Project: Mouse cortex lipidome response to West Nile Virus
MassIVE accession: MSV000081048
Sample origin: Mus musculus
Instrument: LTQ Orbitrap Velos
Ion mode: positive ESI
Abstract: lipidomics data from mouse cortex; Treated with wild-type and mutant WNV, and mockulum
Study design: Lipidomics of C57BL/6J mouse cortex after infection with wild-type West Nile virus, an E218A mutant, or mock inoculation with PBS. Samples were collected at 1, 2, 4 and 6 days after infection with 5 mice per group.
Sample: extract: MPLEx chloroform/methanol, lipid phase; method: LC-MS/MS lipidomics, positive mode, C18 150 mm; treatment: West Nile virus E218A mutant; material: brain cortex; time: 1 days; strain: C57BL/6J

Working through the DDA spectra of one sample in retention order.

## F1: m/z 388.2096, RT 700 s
247.0175 (58), 163.0749 (999, C10H11O2+), 126.0211 (69), 126.0105 (67), 123.9548 (51), 105.1015 (54), 105.0333 (338, C7H5O+), 99.8575 (54), 97.9380 (42), 91.0541 (52, C7H7+)
What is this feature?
Composition C22H30NO5+; not identified further.

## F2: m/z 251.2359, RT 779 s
251.2349 (999, C17H31O+ precursor), 241.9867 (91), 233.2255 (84, C17H29+), 233.1889 (43), 233.0352 (26), 223.9756 (25), 215.1770 (13), 195.1376 (58), 191.1791 (25, C14H23+), 183.1736 (16), 181.1579 (26, C12H21O+), 177.1636 (20, C13H21+), 169.1582 (162, C11H21O+), 163.1478 (13), 153.1269 (403, C10H17O+), 153.0701 (37), 151.1474 (31, C11H19+), 149.1322 (53, C11H17+), 141.1275 (20, C9H17O+), 139.1114 (23, C9H15O+), 137.1319 (25, C10H17+), 137.0962 (14), 135.1164 (147, C10H15+), 125.0955 (22, C8H13O+), 123.1163 (47, C9H15+), 123.0796 (20, C8H11O+), 121.1007 (82, C9H13+), 111.1164 (24, C8H15+), 111.0803 (13), 109.1010 (86, C8H13+), 107.0851 (51, C8H11+), 98.9843 (15), 97.1009 (58, C7H13+), 97.0646 (40, C6H9O+), 95.0853 (141, C7H11+), 93.0697 (45, C7H9+)
Identity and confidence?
Composition C17H31O+; not identified further.

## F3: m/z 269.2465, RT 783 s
233.2254 (149, C17H29+), 193.1941 (77, C14H25+), 191.1788 (355, C14H23+), 177.1633 (194), 165.1631 (46, C12H21+), 163.1476 (307), 151.1477 (214, C11H19+), 149.1320 (328), 137.1320 (475, C10H17+), 135.1165 (254, C10H15+), 127.1113 (259, C8H15O+), 125.0958 (56, C8H13O+), 123.1165 (881, C9H15+), 121.1008 (258, C9H13+), 111.1166 (206, C8H15+), 109.1009 (999, C8H13+), 107.0852 (162, C8H11+), 100.9881 (44), 98.9843 (41), 97.1010 (167, C7H13+), 95.0854 (358, C7H11+), 93.0696 (38)
What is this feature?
Likely formula C17H32O2 ([M+H]+, ion C17H33O2+).

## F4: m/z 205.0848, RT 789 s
187.1476 (151), 187.1116 (58), 177.0948 (45), 163.1477 (208), 159.1167 (76), 149.1319 (588), 149.0965 (41, C10H13O+), 135.1165 (700), 123.1165 (181), 121.1009 (999, C9H13+), 109.1007 (252), 107.0853 (706, C8H11+), 97.9464 (40), 95.0852 (154), 93.0697 (657, C7H9+), 91.0540 (150, C7H7+)
Which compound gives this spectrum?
Composition C12H13O3+; not identified further.

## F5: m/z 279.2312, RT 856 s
279.2309 (999, C18H31O2+ precursor), 262.2242 (50), 261.2206 (124, C18H29O+), 244.2138 (20), 243.2102 (38, C18H27+), 233.2257 (24, C17H29+), 209.1534 (15, C13H21O2+), 195.1373 (17, C12H19O2+), 181.1213 (14, C11H17O2+), 179.1426 (37, C12H19O+), 173.1319 (19), 169.1218 (46, C10H17O2+), 167.1427 (16, C11H19O+), 163.1477 (17, C12H19+), 163.1111 (16, C11H15O+), 161.1322 (18, C12H17+), 159.1165 (20), 153.1272 (38, C10H17O+), 151.1477 (20, C11H19+), 149.1322 (30, C11H17+), 149.0230 (34), 147.1166 (24, C11H15+), 145.1007 (14, C11H13+), 137.1320 (48, C10H17+), 137.0956 (32, C9H13O+), 135.1165 (116, C10H15+), 133.1008 (29, C10H13+), 127.1114 (193, C8H15O+), 123.1165 (91, C9H15+), 121.1009 (46, C9H13+), 119.0853 (52, C9H11+), 113.0960 (16, C7H13O+), 109.1010 (199, C8H13+), 107.0854 (34, C8H11+), 95.0854 (168, C7H11+), 93.0698 (31, C7H9+)
Identity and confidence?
Composition C18H31O2+; not identified further.

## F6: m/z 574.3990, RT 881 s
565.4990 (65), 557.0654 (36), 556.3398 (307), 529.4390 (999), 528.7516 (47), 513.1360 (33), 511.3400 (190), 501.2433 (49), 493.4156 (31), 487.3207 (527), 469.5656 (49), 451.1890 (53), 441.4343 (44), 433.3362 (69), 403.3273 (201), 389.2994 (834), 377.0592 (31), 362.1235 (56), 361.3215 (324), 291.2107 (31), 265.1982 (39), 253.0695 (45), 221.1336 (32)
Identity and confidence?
Unassigned.

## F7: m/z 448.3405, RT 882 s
448.3416 (999, C27H46NO4+ precursor), 269.2260 (23, C20H29+), 245.2256 (19, C18H29+), 203.1789 (20, C15H23+), 189.1271 (12, C13H17O+), 185.1319 (27, C14H17+), 177.1634 (33, C13H21+), 175.1478 (18, C13H19+), 175.1116 (13, C12H15O+), 171.1166 (27, C13H15+), 163.1478 (20, C12H19+), 161.1321 (32, C12H17+), 161.0361 (25), 159.1165 (14, C12H15+), 157.1006 (15, C12H13+), 157.0492 (65, C7H9O4+), 149.1322 (21, C11H17+), 149.0959 (20, C10H13O+), 147.1166 (48, C11H15+), 145.1009 (23, C11H13+), 144.1015 (84, C7H14NO2+), 137.1323 (13, C10H17+), 135.1166 (46, C10H15+), 135.0801 (19, C9H11O+), 133.1009 (66, C10H13+), 131.0852 (25, C10H11+), 123.1166 (26, C9H15+), 121.1010 (106, C9H13+), 119.0853 (58, C9H11+), 109.1011 (66, C8H13+), 107.0854 (67, C8H11+), 105.0699 (26, C8H9+), 103.0389 (15, C4H7O3+), 95.0854 (126, C7H11+), 93.0698 (80, C7H9+), 91.0542 (19, C7H7+)
Annotation?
Composition C27H46NO4+; not identified further.

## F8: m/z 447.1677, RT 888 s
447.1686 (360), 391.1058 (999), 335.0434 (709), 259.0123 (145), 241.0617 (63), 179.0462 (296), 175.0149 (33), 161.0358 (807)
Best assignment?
No confident match or formula.

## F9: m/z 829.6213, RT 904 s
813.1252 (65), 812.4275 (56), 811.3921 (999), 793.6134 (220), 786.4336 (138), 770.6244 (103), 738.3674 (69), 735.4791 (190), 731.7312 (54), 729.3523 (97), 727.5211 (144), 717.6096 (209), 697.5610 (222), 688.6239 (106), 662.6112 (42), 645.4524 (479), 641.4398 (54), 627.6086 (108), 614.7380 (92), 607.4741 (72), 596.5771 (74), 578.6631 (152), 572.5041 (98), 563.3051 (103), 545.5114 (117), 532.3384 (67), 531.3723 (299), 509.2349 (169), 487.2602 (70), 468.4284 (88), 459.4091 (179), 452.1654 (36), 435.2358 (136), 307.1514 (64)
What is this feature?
Unassigned.

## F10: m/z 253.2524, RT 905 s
253.2513 (652, C17H33O+ precursor), 235.2414 (227, C17H31+), 235.2044 (52), 169.1584 (78, C11H21O+), 168.9838 (93), 165.1638 (36), 155.1426 (57, C10H19O+), 151.1477 (57, C11H19+), 141.1270 (999, C9H17O+), 137.1319 (151, C10H17+), 125.1326 (48, C9H17+), 123.1165 (722, C9H15+), 116.9675 (44), 111.1168 (96, C8H15+), 109.1009 (392, C8H13+), 108.9266 (41), 99.0803 (38), 97.1012 (188, C7H13+), 95.0854 (429, C7H11+)
Identity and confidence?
Composition C17H33O+; not identified further.

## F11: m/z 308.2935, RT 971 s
308.2941 (999, C20H38NO+ precursor), 291.2677 (964, C20H35O+), 291.2126 (49), 273.2570 (661, C20H33+), 249.2569 (55, C18H33+), 212.2004 (54, C13H26NO+), 207.2104 (58, C15H27+), 198.1848 (49, C12H24NO+), 193.1946 (59, C14H25+), 191.1792 (61, C14H23+), 189.1633 (61), 184.1690 (50, C11H22NO+), 179.1792 (52, C13H23+), 177.1635 (76, C13H21+), 175.1477 (90), 170.1536 (66, C10H20NO+), 165.1633 (49, C12H21+), 163.1478 (80, C12H19+), 161.1321 (101, C12H17+), 156.1379 (64, C9H18NO+), 151.1478 (61, C11H19+), 149.1321 (81, C11H17+), 147.1165 (86, C11H15+), 142.1223 (75, C8H16NO+), 137.1322 (85, C10H17+), 135.1165 (113, C10H15+), 133.1009 (83, C10H13+), 128.1067 (89, C7H14NO+), 123.1166 (138, C9H15+), 121.1010 (109, C9H13+), 114.0911 (92, C6H12NO+), 111.1167 (72, C8H15+), 109.1010 (186, C8H13+), 100.0755 (52, C5H10NO+), 97.1011 (112, C7H13+), 95.0854 (196, C7H11+)
Identity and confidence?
Composition C20H38NO+; not identified further.

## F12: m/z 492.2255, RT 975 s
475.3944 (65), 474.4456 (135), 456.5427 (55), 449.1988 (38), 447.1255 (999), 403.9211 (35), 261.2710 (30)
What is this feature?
No confident match or formula.

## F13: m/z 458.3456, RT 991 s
441.3199 (71, C25H45O6+), 335.2571 (33), 315.1792 (999, C16H27O6+), 291.2309 (466), 271.1533 (97, C14H23O5+), 247.2048 (297, C17H27O+), 227.1272 (107, C12H19O4+), 209.1165 (362, C12H17O3+), 177.1116 (144), 165.0905 (847, C10H13O2+), 147.0798 (116, C10H11O+), 133.0855 (949), 121.0644 (708, C8H9O+)
Annotation?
Likely formula C25H44O6 ([M+NH4]+, ion C25H48NO6+). Class: Benzene and substituted derivatives.
Chance of each structure for C25H44O6 [M+NH4]+: CCCCCCC(C)(C)c1ccc(OCCOCCOCCOCCOCCO)cc1: 0.43; CCCCCCCCCc1ccc(OCCOCCOCCOCCOCCO)cc1: 0.11; CCCCCC(C)(CC)c1ccc(OCCOCCOCCOCCOCCO)cc1: 0.04; CCC(C)CCC(CC)c1ccc(OCCOCCOCCOCCOCCO)cc1: 0.04; other: 0.38

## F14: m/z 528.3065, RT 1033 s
469.2713 (45, C25H42O6P+), 387.2883 (999, C25H39O3+), 356.2944 (138, C24H38NO+), 313.2513 (30), 173.1321 (38), 173.0199 (37), 171.1167 (31), 161.1323 (33), 159.1163 (41, C12H15+), 157.1006 (30), 147.1163 (42, C11H15+), 145.1010 (54, C11H13+), 133.1009 (48, C10H13+), 131.0852 (72, C10H11+), 121.1011 (75, C9H13+), 119.0852 (67, C9H11+), 117.0693 (44, C9H9+), 109.1013 (42, C8H13+), 107.0852 (47, C8H11+), 105.0697 (52, C8H9+), 98.9842 (43, H4O4P+), 95.0854 (72, C7H11+), 93.0698 (76, C7H9+), 91.0541 (63, C7H7+)
Identity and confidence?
lysophosphatidylethanolamine; LPE 22:5; C27H46NO7P; [M+H]+.

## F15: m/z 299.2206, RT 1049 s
299.2208 (897, C17H31O4+ precursor), 281.2104 (249, C17H29O3+), 263.2000 (38), 245.1741 (999, C13H25O4+), 227.1637 (921, C13H23O3+), 209.1531 (67, C13H21O2+), 199.1687 (37), 191.1427 (46), 181.1582 (267, C12H21O+), 173.1320 (126), 163.1478 (232, C12H19+), 95.0855 (31)
Identity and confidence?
Likely formula C17H30O4 ([M+H]+, ion C17H31O4+).
Chance of each structure for C17H30O4 [M+H]+: 1,6-dioxacyclononadecane-7,19-dione, O=C1CCCCCCCCCCCC(=O)OCCCCO1: 0.29; 3-methyl-1,5-dioxacyclooctadecane-6,18-dione, CC1COC(=O)CCCCCCCCCCCC(=O)OC1: 0.20; other: 0.51

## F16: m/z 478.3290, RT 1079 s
478.3296 (999, C24H49NO6P+ precursor), 420.2592 (29), 419.2558 (185, C21H40O6P+), 283.2632 (7), 239.2370 (7, C16H31O+), 184.0733 (15, C5H15NO4P+), 181.0260 (23, C5H10O5P+), 163.0155 (54, C5H8O4P+), 124.9999 (29, C2H6O4P+)
Identity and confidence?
Composition C24H49NO6P+; not identified further. Class: Glycerophospholipids.

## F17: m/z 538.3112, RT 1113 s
397.2936 (999, C23H41O5+), 313.2729 (92, C19H37O3+), 301.0579 (42), 299.0613 (33), 283.0471 (30), 282.2783 (67, C18H36NO+), 239.2362 (102, C16H31O+), 184.0730 (70, C5H15NO4P+), 159.0647 (118, C7H11O4+), 149.0444 (46, C5H9O5+), 123.1165 (57, C9H15+), 110.0598 (66, C6H8NO+), 109.1009 (88, C8H13+), 97.1010 (37), 95.0853 (125, C7H11+)
What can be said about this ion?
Composition C25H49NO9P+; not identified further. Class: Glycerophospholipids.

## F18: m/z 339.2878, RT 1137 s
339.2886 (999, C21H39O3+ precursor), 321.2771 (18, C21H37O2+), 267.2311 (8, C17H31O2+), 265.2519 (63, C18H33O+), 249.2211 (9, C17H29O+), 247.2413 (46, C18H31+), 231.2101 (9), 205.1945 (7, C15H25+), 191.1790 (13, C14H23+), 181.1581 (7, C12H21O+), 177.1633 (18, C13H21+), 170.1537 (10), 167.1426 (12, C11H19O+), 165.1634 (19, C12H21+), 163.1477 (35, C12H19+), 155.1422 (8, C10H19O+), 153.1270 (23, C10H17O+), 151.1477 (20, C11H19+), 149.1321 (74, C11H17+), 139.1113 (27, C9H15O+), 137.1322 (19, C10H17+), 135.1165 (139, C10H15+), 125.1324 (12, C9H17+), 125.0957 (22, C8H13O+), 123.1165 (46, C9H15+), 121.1009 (132, C9H13+), 113.0958 (7, C7H13O+), 111.1167 (55, C8H15+), 111.0802 (26, C7H11O+), 109.1010 (116, C8H13+), 107.0853 (50, C8H11+), 99.0803 (6, C6H11O+), 97.1010 (107, C7H13+), 97.0647 (24, C6H9O+), 95.0854 (144, C7H11+), 93.0698 (39, C7H9+)
Identity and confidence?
Composition C21H39O3+; not identified further.
